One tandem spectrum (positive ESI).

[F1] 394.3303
pic 57.0706 intensité 110 "C4H9+"
pic 67.0548 intensité 124 "C5H7+"
pic 69.0704 intensité 76 "C5H9+"
pic 71.0860 intensité 69 "C5H11+"
pic 81.0703 intensité 143 "C6H9+"
pic 86.0968 intensité 999 "C5H12N+"
pic 95.0858 intensité 128 "C7H11+"
pic 98.9845 intensité 139
pic 109.1014 intensité 79 "C8H13+"
pic 124.9998 intensité 118
pic 132.1018 intensité 504 "C6H14NO2+"
pic 155.0101 intensité 199
pic 184.0731 intensité 558
pic 264.2681 intensité 220 "C18H34N+ (loss of C6H10O3)"
Result: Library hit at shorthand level: FA 18:2 amide of leucine | C24H43NO3 | [M+H]+. Double-bond position and branching are not determined. (N-acyl amide). Observed at 197 s.

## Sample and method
Species: Mus musculus
MS platform: Q Exactive Plus
Time: 17 days after infection
Material: liver
Health: acute Chagas disease
Method: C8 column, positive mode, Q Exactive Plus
Treatment: infected, benznidazole
Strain: C3H/HeJ
Data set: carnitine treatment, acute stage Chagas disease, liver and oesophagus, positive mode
